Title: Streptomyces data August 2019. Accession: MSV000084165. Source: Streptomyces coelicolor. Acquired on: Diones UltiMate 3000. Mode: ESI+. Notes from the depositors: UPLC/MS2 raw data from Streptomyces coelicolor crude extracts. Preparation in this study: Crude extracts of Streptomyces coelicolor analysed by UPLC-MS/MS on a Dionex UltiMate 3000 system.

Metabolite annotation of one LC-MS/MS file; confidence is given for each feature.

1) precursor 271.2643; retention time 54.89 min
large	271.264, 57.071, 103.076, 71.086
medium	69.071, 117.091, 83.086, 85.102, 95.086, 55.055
Likely formula C17H34O2 ([M+H]+, ion C17H35O2+). Likely class: Fatty Acyls. (p = 0.98).
Ranked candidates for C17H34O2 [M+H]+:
Methyl hexadecanoate, CCCCCCCCCCCCCCCC(=O)OC 0.38
other 0.62
Peaks:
55.055: C4H7+
57.071: C4H9+
69.071: C5H9+
71.086: C5H11+
83.086: C6H11+ loss of C11H24O2
85.102: C6H13+ loss of C11H22O2
95.086: C7H11+ loss of C10H24O2
103.076: C5H11O2+ loss of C12H24
117.091: C6H13O2+ loss of C11H22
271.264: C17H35O2+ precursor

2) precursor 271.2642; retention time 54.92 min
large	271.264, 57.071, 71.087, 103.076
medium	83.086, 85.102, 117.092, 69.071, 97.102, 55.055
Likely formula C17H34O2 ([M+H]+, ion C17H35O2+). Likely class: Fatty Acyls. (p = 0.99).
Ranked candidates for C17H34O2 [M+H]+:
Methyl hexadecanoate, CCCCCCCCCCCCCCCC(=O)OC 0.38
other 0.62
Peaks:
55.055: C4H7+
57.071: C4H9+
69.071: C5H9+
71.087: C5H11+
83.086: C6H11+ loss of C11H24O2
85.102: C6H13+ loss of C11H22O2
97.102: C7H13+ loss of C10H22O2
103.076: C5H11O2+ loss of C12H24
117.092: C6H13O2+ loss of C11H22
271.264: C17H35O2+ precursor

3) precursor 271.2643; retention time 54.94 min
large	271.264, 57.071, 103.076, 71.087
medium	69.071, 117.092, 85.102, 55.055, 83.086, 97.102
Likely formula C17H34O2 ([M+H]+, ion C17H35O2+). (p = 0.98).
Ranked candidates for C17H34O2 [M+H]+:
Methyl hexadecanoate, CCCCCCCCCCCCCCCC(=O)OC 0.38
other 0.62
Peaks:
55.055: C4H7+
57.071: C4H9+
69.071: C5H9+
71.087: C5H11+
83.086: C6H11+ loss of C11H24O2
85.102: C6H13+ loss of C11H22O2
97.102: C7H13+ loss of C10H22O2
103.076: C5H11O2+ loss of C12H24
117.092: C6H13O2+ loss of C11H22
271.264: C17H35O2+ precursor

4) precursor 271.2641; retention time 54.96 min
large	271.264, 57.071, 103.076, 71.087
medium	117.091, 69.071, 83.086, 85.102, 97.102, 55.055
Likely formula C17H34O2 ([M+H]+, ion C17H35O2+). Likely class: Fatty Acyls. (p = 0.98).
Ranked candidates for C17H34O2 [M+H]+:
Methyl hexadecanoate, CCCCCCCCCCCCCCCC(=O)OC 0.38
other 0.62
Peaks:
55.055: C4H7+
57.071: C4H9+
69.071: C5H9+
71.087: C5H11+
83.086: C6H11+ loss of C11H24O2
85.102: C6H13+ loss of C11H22O2
97.102: C7H13+ loss of C10H22O2
103.076: C5H11O2+ loss of C12H24
117.091: C6H13O2+ loss of C11H22
271.264: C17H35O2+ precursor

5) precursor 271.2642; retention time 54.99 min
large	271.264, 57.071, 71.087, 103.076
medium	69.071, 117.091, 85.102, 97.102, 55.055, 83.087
Likely formula C17H34O2 ([M+H]+, ion C17H35O2+). (p = 0.99).
Ranked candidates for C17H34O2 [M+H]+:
Methyl hexadecanoate, CCCCCCCCCCCCCCCC(=O)OC 0.38
other 0.62
Peaks:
55.055: C4H7+
57.071: C4H9+
69.071: C5H9+
71.087: C5H11+
83.087: C6H11+ loss of C11H24O2
85.102: C6H13+ loss of C11H22O2
97.102: C7H13+ loss of C10H22O2
103.076: C5H11O2+ loss of C12H24
117.091: C6H13O2+ loss of C11H22
271.264: C17H35O2+ precursor

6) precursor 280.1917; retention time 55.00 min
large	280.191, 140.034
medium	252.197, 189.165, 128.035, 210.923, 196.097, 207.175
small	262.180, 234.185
Composition C16H26NO3+; not identified further. (p = 0.99).
Peaks:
128.035: C5H6NO3+ loss of C11H20
140.034: C6H6NO3+ loss of C10H20
189.165: C14H21+ loss of C2H5NO3
196.097: C10H14NO3+ loss of C6H12
207.175: C14H23O+ loss of C2H3NO2
252.197: C15H26NO2+ loss of CO
280.191: C16H26NO3+ precursor

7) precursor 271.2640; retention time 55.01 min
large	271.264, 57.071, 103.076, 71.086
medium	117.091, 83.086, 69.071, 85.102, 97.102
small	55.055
Likely formula C17H34O2 ([M+H]+, ion C17H35O2+). Likely class: Fatty Acyls. (p = 0.98).
Ranked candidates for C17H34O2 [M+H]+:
Methyl hexadecanoate, CCCCCCCCCCCCCCCC(=O)OC 0.38
other 0.62
Peaks:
55.055: C4H7+
57.071: C4H9+
69.071: C5H9+
71.086: C5H11+
83.086: C6H11+ loss of C11H24O2
85.102: C6H13+ loss of C11H22O2
97.102: C7H13+ loss of C10H22O2
103.076: C5H11O2+ loss of C12H24
117.091: C6H13O2+ loss of C11H22
271.264: C17H35O2+ precursor

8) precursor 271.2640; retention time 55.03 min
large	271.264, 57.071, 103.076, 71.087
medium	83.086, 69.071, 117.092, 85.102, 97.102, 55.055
Likely formula C17H34O2 ([M+H]+, ion C17H35O2+). Likely class: Fatty Acyls. (p = 0.98).
Ranked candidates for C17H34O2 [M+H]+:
Methyl hexadecanoate, CCCCCCCCCCCCCCCC(=O)OC 0.38
other 0.62
Peaks:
55.055: C4H7+
57.071: C4H9+
69.071: C5H9+
71.087: C5H11+
83.086: C6H11+ loss of C11H24O2
85.102: C6H13+ loss of C11H22O2
97.102: C7H13+ loss of C10H22O2
103.076: C5H11O2+ loss of C12H24
117.092: C6H13O2+ loss of C11H22
271.264: C17H35O2+ precursor

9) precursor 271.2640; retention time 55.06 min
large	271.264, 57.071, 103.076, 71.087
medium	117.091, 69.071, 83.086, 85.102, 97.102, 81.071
Likely formula C17H34O2 ([M+H]+, ion C17H35O2+). Likely class: Fatty Acyls. (p = 0.99).
Ranked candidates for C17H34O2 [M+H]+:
Methyl hexadecanoate, CCCCCCCCCCCCCCCC(=O)OC 0.38
other 0.62
Peaks:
57.071: C4H9+
69.071: C5H9+
71.087: C5H11+
81.071: C6H9+ loss of C11H26O2
83.086: C6H11+ loss of C11H24O2
85.102: C6H13+ loss of C11H22O2
97.102: C7H13+ loss of C10H22O2
103.076: C5H11O2+ loss of C12H24
117.091: C6H13O2+ loss of C11H22
271.264: C17H35O2+ precursor

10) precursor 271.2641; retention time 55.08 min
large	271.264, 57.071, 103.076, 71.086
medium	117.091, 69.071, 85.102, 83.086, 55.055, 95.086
Likely formula C17H34O2 ([M+H]+, ion C17H35O2+). Likely class: Fatty Acyls. (p = 0.98).
Ranked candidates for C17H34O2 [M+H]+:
Methyl hexadecanoate, CCCCCCCCCCCCCCCC(=O)OC 0.38
other 0.62
Peaks:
55.055: C4H7+
57.071: C4H9+
69.071: C5H9+
71.086: C5H11+
83.086: C6H11+ loss of C11H24O2
85.102: C6H13+ loss of C11H22O2
95.086: C7H11+ loss of C10H24O2
103.076: C5H11O2+ loss of C12H24
117.091: C6H13O2+ loss of C11H22
271.264: C17H35O2+ precursor

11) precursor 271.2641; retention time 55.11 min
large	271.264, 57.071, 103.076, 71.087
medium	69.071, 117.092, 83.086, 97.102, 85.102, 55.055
Likely formula C17H34O2 ([M+H]+, ion C17H35O2+). Likely class: Fatty Acyls. (p = 0.98).
Ranked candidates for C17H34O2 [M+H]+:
Methyl hexadecanoate, CCCCCCCCCCCCCCCC(=O)OC 0.38
other 0.62
Peaks:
55.055: C4H7+
57.071: C4H9+
69.071: C5H9+
71.087: C5H11+
83.086: C6H11+ loss of C11H24O2
85.102: C6H13+ loss of C11H22O2
97.102: C7H13+ loss of C10H22O2
103.076: C5H11O2+ loss of C12H24
117.092: C6H13O2+ loss of C11H22
271.264: C17H35O2+ precursor

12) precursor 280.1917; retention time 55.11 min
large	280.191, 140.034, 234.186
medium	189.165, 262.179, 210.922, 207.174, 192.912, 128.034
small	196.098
Composition C16H26NO3+; not identified further. (p = 0.99).
Peaks:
128.034: C5H6NO3+ loss of C11H20
140.034: C6H6NO3+ loss of C10H20
189.165: C14H21+ loss of C2H5NO3
196.098: C10H14NO3+ loss of C6H12
234.186: C15H24NO+ loss of CH2O2
280.191: C16H26NO3+ precursor

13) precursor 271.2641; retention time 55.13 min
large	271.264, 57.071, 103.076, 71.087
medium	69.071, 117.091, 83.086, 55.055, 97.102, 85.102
Likely formula C17H34O2 ([M+H]+, ion C17H35O2+). Likely class: Fatty Acyls. (p = 0.98).
Ranked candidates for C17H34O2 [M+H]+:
Methyl hexadecanoate, CCCCCCCCCCCCCCCC(=O)OC 0.38
other 0.62
Peaks:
55.055: C4H7+
57.071: C4H9+
69.071: C5H9+
71.087: C5H11+
83.086: C6H11+ loss of C11H24O2
85.102: C6H13+ loss of C11H22O2
97.102: C7H13+ loss of C10H22O2
103.076: C5H11O2+ loss of C12H24
117.091: C6H13O2+ loss of C11H22
271.264: C17H35O2+ precursor

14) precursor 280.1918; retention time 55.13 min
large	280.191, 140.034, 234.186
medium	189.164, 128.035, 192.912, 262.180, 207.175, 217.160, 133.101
Composition C16H26NO3+; not identified further. (p = 0.99).
Peaks:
128.035: C5H6NO3+ loss of C11H20
133.101: C10H13+ loss of C6H13NO3
140.034: C6H6NO3+ loss of C10H20
207.175: C14H23O+ loss of C2H3NO2
217.160: C15H21O+ loss of CH5NO2
280.191: C16H26NO3+ precursor

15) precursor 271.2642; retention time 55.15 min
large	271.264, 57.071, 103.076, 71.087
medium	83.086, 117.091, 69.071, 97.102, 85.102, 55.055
Likely formula C17H34O2 ([M+H]+, ion C17H35O2+). (p = 0.98).
Ranked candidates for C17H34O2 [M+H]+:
Methyl hexadecanoate, CCCCCCCCCCCCCCCC(=O)OC 0.38
other 0.62
Peaks:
55.055: C4H7+
57.071: C4H9+
69.071: C5H9+
71.087: C5H11+
83.086: C6H11+ loss of C11H24O2
85.102: C6H13+ loss of C11H22O2
97.102: C7H13+ loss of C10H22O2
103.076: C5H11O2+ loss of C12H24
117.091: C6H13O2+ loss of C11H22
271.264: C17H35O2+ precursor

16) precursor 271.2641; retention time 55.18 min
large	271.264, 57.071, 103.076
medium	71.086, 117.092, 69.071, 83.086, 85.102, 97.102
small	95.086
Likely formula C17H34O2 ([M+H]+, ion C17H35O2+). Likely class: Fatty Acyls. (p = 0.99).
Ranked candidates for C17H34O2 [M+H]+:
Methyl hexadecanoate, CCCCCCCCCCCCCCCC(=O)OC 0.38
other 0.62
Peaks:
57.071: C4H9+
69.071: C5H9+
71.086: C5H11+
83.086: C6H11+ loss of C11H24O2
85.102: C6H13+ loss of C11H22O2
95.086: C7H11+ loss of C10H24O2
97.102: C7H13+ loss of C10H22O2
103.076: C5H11O2+ loss of C12H24
117.092: C6H13O2+ loss of C11H22
271.264: C17H35O2+ precursor

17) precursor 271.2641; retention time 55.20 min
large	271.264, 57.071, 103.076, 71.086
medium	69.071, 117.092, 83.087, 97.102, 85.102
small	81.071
Likely formula C17H34O2 ([M+H]+, ion C17H35O2+). Likely class: Fatty Acyls. (p = 0.98).
Ranked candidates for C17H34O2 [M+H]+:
Methyl hexadecanoate, CCCCCCCCCCCCCCCC(=O)OC 0.38
other 0.62
Peaks:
57.071: C4H9+
69.071: C5H9+
71.086: C5H11+
81.071: C6H9+ loss of C11H26O2
83.087: C6H11+ loss of C11H24O2
85.102: C6H13+ loss of C11H22O2
97.102: C7H13+ loss of C10H22O2
103.076: C5H11O2+ loss of C12H24
117.092: C6H13O2+ loss of C11H22
271.264: C17H35O2+ precursor

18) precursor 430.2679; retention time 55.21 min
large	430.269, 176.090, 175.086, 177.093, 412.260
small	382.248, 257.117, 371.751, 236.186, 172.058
Not annotated.

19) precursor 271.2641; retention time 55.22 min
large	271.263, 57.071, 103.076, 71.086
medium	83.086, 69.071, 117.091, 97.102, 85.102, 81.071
Likely formula C17H34O2 ([M+H]+, ion C17H35O2+). Likely class: Fatty Acyls. (p = 0.98).
Ranked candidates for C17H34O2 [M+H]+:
Methyl hexadecanoate, CCCCCCCCCCCCCCCC(=O)OC 0.38
other 0.62
Peaks:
57.071: C4H9+
69.071: C5H9+
71.086: C5H11+
81.071: C6H9+ loss of C11H26O2
83.086: C6H11+ loss of C11H24O2
85.102: C6H13+ loss of C11H22O2
97.102: C7H13+ loss of C10H22O2
103.076: C5H11O2+ loss of C12H24
117.091: C6H13O2+ loss of C11H22
271.263: C17H35O2+ precursor

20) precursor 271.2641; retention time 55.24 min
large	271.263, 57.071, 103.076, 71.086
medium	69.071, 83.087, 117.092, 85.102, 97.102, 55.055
Likely formula C17H34O2 ([M+H]+, ion C17H35O2+). (p = 0.99).
Ranked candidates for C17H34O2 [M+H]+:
Methyl hexadecanoate, CCCCCCCCCCCCCCCC(=O)OC 0.38
other 0.62
Peaks:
55.055: C4H7+
57.071: C4H9+
69.071: C5H9+
71.086: C5H11+
83.087: C6H11+ loss of C11H24O2
85.102: C6H13+ loss of C11H22O2
97.102: C7H13+ loss of C10H22O2
103.076: C5H11O2+ loss of C12H24
117.092: C6H13O2+ loss of C11H22
271.263: C17H35O2+ precursor

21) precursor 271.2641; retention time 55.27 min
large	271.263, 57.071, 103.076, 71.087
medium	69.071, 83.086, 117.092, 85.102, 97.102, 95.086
Likely formula C17H34O2 ([M+H]+, ion C17H35O2+). Likely class: Fatty Acyls. (p = 0.98).
Ranked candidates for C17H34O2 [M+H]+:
Methyl hexadecanoate, CCCCCCCCCCCCCCCC(=O)OC 0.38
other 0.62
Peaks:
57.071: C4H9+
69.071: C5H9+
71.087: C5H11+
83.086: C6H11+ loss of C11H24O2
85.102: C6H13+ loss of C11H22O2
95.086: C7H11+ loss of C10H24O2
97.102: C7H13+ loss of C10H22O2
103.076: C5H11O2+ loss of C12H24
117.092: C6H13O2+ loss of C11H22
271.263: C17H35O2+ precursor

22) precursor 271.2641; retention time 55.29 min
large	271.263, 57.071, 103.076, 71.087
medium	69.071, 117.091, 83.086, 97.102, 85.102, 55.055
Likely formula C17H34O2 ([M+H]+, ion C17H35O2+). Likely class: Fatty Acyls. (p = 0.99).
Ranked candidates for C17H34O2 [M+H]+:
Methyl hexadecanoate, CCCCCCCCCCCCCCCC(=O)OC 0.38
other 0.62
Peaks:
55.055: C4H7+
57.071: C4H9+
69.071: C5H9+
71.087: C5H11+
83.086: C6H11+ loss of C11H24O2
85.102: C6H13+ loss of C11H22O2
97.102: C7H13+ loss of C10H22O2
103.076: C5H11O2+ loss of C12H24
117.091: C6H13O2+ loss of C11H22
271.263: C17H35O2+ precursor

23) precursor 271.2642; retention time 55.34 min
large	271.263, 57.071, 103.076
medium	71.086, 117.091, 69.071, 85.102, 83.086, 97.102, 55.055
Likely formula C17H34O2 ([M+H]+, ion C17H35O2+). (p = 0.98).
Ranked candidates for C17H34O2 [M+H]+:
Methyl hexadecanoate, CCCCCCCCCCCCCCCC(=O)OC 0.38
other 0.62
Peaks:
55.055: C4H7+
57.071: C4H9+
69.071: C5H9+
71.086: C5H11+
83.086: C6H11+ loss of C11H24O2
85.102: C6H13+ loss of C11H22O2
97.102: C7H13+ loss of C10H22O2
103.076: C5H11O2+ loss of C12H24
117.091: C6H13O2+ loss of C11H22
271.263: C17H35O2+ precursor

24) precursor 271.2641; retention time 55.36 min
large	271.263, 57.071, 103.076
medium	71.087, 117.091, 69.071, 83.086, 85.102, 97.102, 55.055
Likely formula C17H34O2 ([M+H]+, ion C17H35O2+). Likely class: Fatty Acyls. (p = 0.97).
Ranked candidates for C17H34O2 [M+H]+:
Methyl hexadecanoate, CCCCCCCCCCCCCCCC(=O)OC 0.38
other 0.62
Peaks:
55.055: C4H7+
57.071: C4H9+
69.071: C5H9+
71.087: C5H11+
83.086: C6H11+ loss of C11H24O2
85.102: C6H13+ loss of C11H22O2
97.102: C7H13+ loss of C10H22O2
103.076: C5H11O2+ loss of C12H24
117.091: C6H13O2+ loss of C11H22
271.263: C17H35O2+ precursor

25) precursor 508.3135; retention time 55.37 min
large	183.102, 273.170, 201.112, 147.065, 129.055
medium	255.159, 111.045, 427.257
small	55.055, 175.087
Likely formula C24H42O10 ([M+NH4]+, ion C24H46NO10+). (p = 0.98).
Ranked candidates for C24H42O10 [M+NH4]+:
O=C(CCCCC(=O)OCCCCOC(=O)CCCCC(=O)OCCCCO)OCCCCO 0.16
other 0.84
Peaks:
55.055: C4H7+
111.045: C6H7O2+
129.055: C6H9O3+
147.065: C6H11O4+
183.102: C10H15O3+
427.257: C19H39O10+ loss of C5H7N

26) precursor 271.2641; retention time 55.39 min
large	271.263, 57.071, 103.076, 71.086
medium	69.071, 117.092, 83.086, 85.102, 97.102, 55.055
Likely formula C17H34O2 ([M+H]+, ion C17H35O2+). Likely class: Fatty Acyls. (p = 0.97).
Ranked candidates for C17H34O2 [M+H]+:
Methyl hexadecanoate, CCCCCCCCCCCCCCCC(=O)OC 0.38
other 0.62
Peaks:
55.055: C4H7+
57.071: C4H9+
69.071: C5H9+
71.086: C5H11+
83.086: C6H11+ loss of C11H24O2
85.102: C6H13+ loss of C11H22O2
97.102: C7H13+ loss of C10H22O2
103.076: C5H11O2+ loss of C12H24
117.092: C6H13O2+ loss of C11H22
271.263: C17H35O2+ precursor

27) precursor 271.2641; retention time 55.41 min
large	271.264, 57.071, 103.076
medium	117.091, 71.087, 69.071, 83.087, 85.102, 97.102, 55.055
Likely formula C17H34O2 ([M+H]+, ion C17H35O2+). Likely class: Fatty Acyls. (p = 0.97).
Ranked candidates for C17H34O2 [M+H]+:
Methyl hexadecanoate, CCCCCCCCCCCCCCCC(=O)OC 0.38
other 0.62
Peaks:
55.055: C4H7+
57.071: C4H9+
69.071: C5H9+
71.087: C5H11+
83.087: C6H11+ loss of C11H24O2
85.102: C6H13+ loss of C11H22O2
97.102: C7H13+ loss of C10H22O2
103.076: C5H11O2+ loss of C12H24
117.091: C6H13O2+ loss of C11H22
271.264: C17H35O2+ precursor

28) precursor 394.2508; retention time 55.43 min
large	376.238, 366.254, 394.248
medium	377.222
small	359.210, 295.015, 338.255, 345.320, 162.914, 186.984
Unassigned.

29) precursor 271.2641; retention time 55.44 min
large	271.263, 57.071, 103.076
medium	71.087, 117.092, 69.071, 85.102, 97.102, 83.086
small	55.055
Likely formula C17H34O2 ([M+H]+, ion C17H35O2+). Likely class: Fatty Acyls. (p = 0.99).
Ranked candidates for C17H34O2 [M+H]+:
Methyl hexadecanoate, CCCCCCCCCCCCCCCC(=O)OC 0.38
other 0.62
Peaks:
55.055: C4H7+
57.071: C4H9+
69.071: C5H9+
71.087: C5H11+
83.086: C6H11+ loss of C11H24O2
85.102: C6H13+ loss of C11H22O2
97.102: C7H13+ loss of C10H22O2
103.076: C5H11O2+ loss of C12H24
117.092: C6H13O2+ loss of C11H22
271.263: C17H35O2+ precursor

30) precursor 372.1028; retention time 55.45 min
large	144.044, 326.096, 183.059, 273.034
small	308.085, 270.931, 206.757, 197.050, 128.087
Unknown.
